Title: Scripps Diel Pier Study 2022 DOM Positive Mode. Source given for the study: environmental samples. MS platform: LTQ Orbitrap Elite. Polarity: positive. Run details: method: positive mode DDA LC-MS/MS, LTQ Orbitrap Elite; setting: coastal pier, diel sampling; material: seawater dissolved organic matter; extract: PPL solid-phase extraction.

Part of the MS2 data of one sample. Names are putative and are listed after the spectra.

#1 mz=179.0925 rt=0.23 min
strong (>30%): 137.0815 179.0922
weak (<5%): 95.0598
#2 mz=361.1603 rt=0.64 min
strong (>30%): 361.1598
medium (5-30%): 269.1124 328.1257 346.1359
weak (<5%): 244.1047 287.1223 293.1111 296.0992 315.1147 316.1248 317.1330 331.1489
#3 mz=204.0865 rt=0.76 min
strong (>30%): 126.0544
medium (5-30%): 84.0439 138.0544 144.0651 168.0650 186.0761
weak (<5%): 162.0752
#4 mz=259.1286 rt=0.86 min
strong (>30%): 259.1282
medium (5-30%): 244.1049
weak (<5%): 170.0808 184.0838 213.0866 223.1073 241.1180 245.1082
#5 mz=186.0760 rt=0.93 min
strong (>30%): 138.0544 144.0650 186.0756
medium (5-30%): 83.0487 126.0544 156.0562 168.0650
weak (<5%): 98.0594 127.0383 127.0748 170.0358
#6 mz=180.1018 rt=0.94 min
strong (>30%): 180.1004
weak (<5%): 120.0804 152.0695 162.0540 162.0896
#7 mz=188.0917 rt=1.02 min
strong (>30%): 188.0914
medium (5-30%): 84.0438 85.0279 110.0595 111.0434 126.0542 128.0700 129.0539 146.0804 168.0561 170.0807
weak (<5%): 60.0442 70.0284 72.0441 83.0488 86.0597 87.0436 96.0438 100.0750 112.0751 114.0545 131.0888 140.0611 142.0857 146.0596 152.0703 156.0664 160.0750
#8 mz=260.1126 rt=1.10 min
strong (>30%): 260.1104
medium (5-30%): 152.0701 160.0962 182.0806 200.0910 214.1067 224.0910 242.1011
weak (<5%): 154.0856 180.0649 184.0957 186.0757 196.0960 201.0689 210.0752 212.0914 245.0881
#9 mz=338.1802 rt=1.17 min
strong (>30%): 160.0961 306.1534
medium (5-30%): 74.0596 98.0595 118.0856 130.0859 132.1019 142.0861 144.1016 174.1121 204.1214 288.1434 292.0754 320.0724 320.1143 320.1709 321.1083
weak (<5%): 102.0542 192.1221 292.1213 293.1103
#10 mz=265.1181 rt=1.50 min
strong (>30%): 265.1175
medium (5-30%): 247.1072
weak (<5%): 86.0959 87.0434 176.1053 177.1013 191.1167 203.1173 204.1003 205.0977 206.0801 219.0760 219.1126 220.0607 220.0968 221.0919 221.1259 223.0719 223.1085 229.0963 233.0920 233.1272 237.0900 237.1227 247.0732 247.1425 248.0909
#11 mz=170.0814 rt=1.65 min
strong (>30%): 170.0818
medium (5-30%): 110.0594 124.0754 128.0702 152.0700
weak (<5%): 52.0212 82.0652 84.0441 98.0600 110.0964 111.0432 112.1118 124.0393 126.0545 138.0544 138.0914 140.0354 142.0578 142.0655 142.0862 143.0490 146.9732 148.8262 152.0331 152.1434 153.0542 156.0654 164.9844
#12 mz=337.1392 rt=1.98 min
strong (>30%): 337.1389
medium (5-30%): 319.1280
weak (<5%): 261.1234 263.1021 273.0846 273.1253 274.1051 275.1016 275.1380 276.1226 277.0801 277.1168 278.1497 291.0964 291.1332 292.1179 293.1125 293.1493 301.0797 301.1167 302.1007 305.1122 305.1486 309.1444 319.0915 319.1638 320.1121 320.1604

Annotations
1 (179.0925): Ion formula C8H11N4O+; adduct and structure open.
Peak assignments: 95.0598 = C5H7N2+ loss of C3H4N2O | 137.0815 = C6H9N4+ loss of C2H2O | 179.0922 = C8H11N4O+ precursor
2 (361.1603): Ion C15H25N2O8+, likely [M+H]+ of C15H24N2O8; structure open. Class: Carboxylic acids and derivatives.
Peak assignments: 244.1047 = C10H16N2O5+• | 269.1124 = C12H17N2O5+ loss of C3H8O3 | 287.1223 = C12H19N2O6+ loss of C3H6O2 | 293.1111 = C14H17N2O5+ loss of CH8O3 | 296.0992 = C13H16N2O6+• | 317.1330 = C13H21N2O7+ loss of C2H4O | 328.1257 = C14H20N2O7+• | 331.1489 = C14H23N2O7+ loss of CH2O | 346.1359 = C14H22N2O8+• | 361.1598 = C15H25N2O8+ precursor
3 (204.0865): C8H15NO6, seen as [M+H-H2O]+. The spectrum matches N-acetylglucosamine, C1(O)C(O)C(CO)OC(O)C1NC(C)=O (MSI level 2). (Organic oxygen compounds / Organooxygen compounds).
Peak assignments: 84.0439 = C4H6NO+ | 126.0544 = C6H8NO2+ loss of C2H6O3 | 138.0544 = C7H8NO2+ loss of CH6O3 | 144.0651 = C6H10NO3+ loss of C2H4O2 | 168.0650 = C8H10NO3+ loss of 2 H2O | 186.0761 = C8H12NO4+ loss of H2O
4 (259.1286): Ion C11H19N2O5+, likely [M+H]+ of C11H18N2O5; structure open. Class: Carboxylic acids and derivatives.
Chance of each structure for C11H18N2O5 [M+H]+: aplysiapalythine C, CN=C1CC(O)(CO)CC(NCC(=O)O)=C1OC 39% | not listed 61%
Peak assignments: 170.0808 = C8H12NO3+ loss of C3H7NO2 | 213.0866 = C9H13N2O4+ loss of C2H6O | 223.1073 = C11H15N2O3+ loss of 2 H2O | 241.1180 = C11H17N2O4+ loss of H2O | 244.1049 = C10H16N2O5+• | 259.1282 = C11H19N2O5+ precursor
5 (186.0760): Ion formula C8H12NO4+; adduct and structure open.
Peak assignments: 83.0487 = C5H7O+ | 98.0594 = C5H8NO+ loss of C3H4O3 | 126.0544 = C6H8NO2+ loss of C2H4O2 | 127.0383 = C6H7O3+ loss of C2H5NO | 127.0748 = C7H11O2+ loss of CHNO2 | 138.0544 = C7H8NO2+ loss of CH4O2 | 144.0650 = C6H10NO3+ loss of C2H2O | 168.0650 = C8H10NO3+ loss of H2O | 186.0756 = C8H12NO4+ precursor
6 (180.1018): Ion formula C10H14NO2+; adduct and structure open.
Peak assignments: 120.0804 = C8H10N+ loss of C2H4O2 | 152.0695 = C8H10NO2+ loss of C2H4 | 180.1004 = C10H14NO2+ precursor
7 (188.0917): Ion formula C8H14NO4+; adduct and structure open.
Peak assignments: 60.0442 = C2H6NO+ | 70.0284 = C3H4NO+ | 72.0441 = C3H6NO+ | 83.0488 = C5H7O+ | 84.0438 = C4H6NO+ | 85.0279 = C4H5O2+ | 86.0597 = C4H8NO+ | 87.0436 = C4H7O2+ | 96.0438 = C5H6NO+ loss of C3H8O3 | 100.0750 = C5H10NO+ loss of C3H4O3 | 110.0595 = C6H8NO+ loss of C2H6O3 | 111.0434 = C6H7O2+ loss of C2H7NO2 | 112.0751 = C6H10NO+ loss of C2H4O3 | 114.0545 = C5H8NO2+ loss of C3H6O2 | 126.0542 = C6H8NO2+ loss of C2H6O2 | 128.0700 = C6H10NO2+ loss of C2H4O2 | 129.0539 = C6H9O3+ loss of C2H5NO | 142.0857 = C7H12NO2+ loss of CH2O2 | 146.0804 = C6H12NO3+ loss of C2H2O | 152.0703 = C8H10NO2+ loss of 2 H2O | 170.0807 = C8H12NO3+ loss of H2O | 188.0914 = C8H14NO4+ precursor
8 (260.1126): Ion C11H18NO6+, likely [M+H]+ of C11H17NO6; structure open. Class: Carboxylic acids and derivatives.
Peak assignments: 152.0701 = C8H10NO2+ | 154.0856 = C8H12NO2+ | 160.0962 = C7H14NO3+ | 180.0649 = C9H10NO3+ loss of C2H8O3 | 182.0806 = C9H12NO3+ loss of C2H6O3 | 184.0957 = C9H14NO3+ loss of C2H4O3 | 186.0757 = C8H12NO4+ loss of C3H6O2 | 196.0960 = C10H14NO3+ loss of CH2O2 + H2O | 200.0910 = C9H14NO4+ loss of C2H4O2 | 210.0752 = C10H12NO4+ loss of CH6O2 | 212.0914 = C10H14NO4+ loss of CH4O2 | 214.1067 = C10H16NO4+ loss of CH2O2 | 224.0910 = C11H14NO4+ loss of 2 H2O | 242.1011 = C11H16NO5+ loss of H2O | 260.1104 = C11H18NO6+ precursor
9 (338.1802): Ion formula C14H28NO8+; adduct and structure open.
Peak assignments: 74.0596 = C3H8NO+ | 98.0595 = C5H8NO+ | 102.0542 = C4H8NO2+ | 118.0856 = C5H12NO2+ | 130.0859 = C6H12NO2+ | 132.1019 = C6H14NO2+ | 142.0861 = C7H12NO2+ | 144.1016 = C7H14NO2+ | 160.0961 = C7H14NO3+ | 174.1121 = C8H16NO3+ | 192.1221 = C8H18NO4+ | 204.1214 = C9H18NO4+ | 288.1434 = C13H22NO6+ loss of CH6O2 | 306.1534 = C13H24NO7+ loss of CH4O
10 (265.1181): Ion formula C13H17N2O4+; adduct and structure open.
Peak assignments: 86.0959 = C5H12N+ | 87.0434 = C4H7O2+ | 177.1013 = C10H13N2O+ loss of C3H4O3 | 191.1167 = C11H15N2O+ loss of C2H2O3 | 203.1173 = C12H15N2O+ loss of CH2O3 | 204.1003 = C12H14NO2+ loss of CH3NO2 | 206.0801 = C11H12NO3+ loss of C2H5NO | 219.0760 = C11H11N2O3+ loss of C2H6O | 219.1126 = C12H15N2O2+ loss of CH2O2 | 220.0968 = C12H14NO3+ loss of CH3NO | 221.0919 = C11H13N2O3+ loss of C2H4O | 229.0963 = C13H13N2O2+ loss of 2 H2O | 233.0920 = C12H13N2O3+ loss of CH4O | 237.1227 = C12H17N2O3+ loss of CO | 247.1072 = C13H15N2O3+ loss of H2O | 248.0909 = C13H14NO4+ loss of NH3 | 265.1175 = C13H17N2O4+ precursor
11 (170.0814): Ion formula C8H12NO3+; adduct and structure open.
Peak assignments: 82.0652 = C5H8N+ loss of C3H4O3 | 84.0441 = C4H6NO+ loss of C4H6O2 | 98.0600 = C5H8NO+ loss of C3H4O2 | 110.0594 = C6H8NO+ loss of C2H4O2 | 111.0432 = C6H7O2+ loss of C2H5NO | 124.0393 = C6H6NO2+ loss of C2H6O | 124.0754 = C7H10NO+ loss of CH2O2 | 126.0545 = C6H8NO2+ loss of C2H4O | 128.0702 = C6H10NO2+ loss of C2H2O | 138.0544 = C7H8NO2+ loss of CH4O | 142.0862 = C7H12NO2+ loss of CO | 152.0700 = C8H10NO2+ loss of H2O | 153.0542 = C8H9O3+ loss of NH3 | 156.0654 = C7H10NO3+ loss of CH2 | 170.0818 = C8H12NO3+ precursor
12 (337.1392): Ion formula probably C16H21N2O6+.
Peak assignments: 263.1021 = C13H15N2O4+ loss of C3H6O2 | 275.1016 = C14H15N2O4+ loss of C2H6O2 | 275.1380 = C15H19N2O3+ loss of CH2O3 | 276.1226 = C15H18NO4+ loss of CH3NO2 | 277.0801 = C13H13N2O5+ loss of C3H8O | 277.1168 = C14H17N2O4+ loss of C2H4O2 | 291.0964 = C14H15N2O5+ loss of C2H6O | 291.1332 = C15H19N2O4+ loss of CH2O2 | 293.1125 = C14H17N2O5+ loss of C2H4O | 293.1493 = C15H21N2O4+ loss of CO2 | 301.1167 = C16H17N2O4+ loss of 2 H2O | 302.1007 = C16H16NO5+ loss of H2O + NH3 | 305.1122 = C15H17N2O5+ loss of CH4O | 319.1280 = C16H19N2O5+ loss of H2O | 320.1121 = C16H18NO6+ loss of NH3 | 337.1389 = C16H21N2O6+ precursor
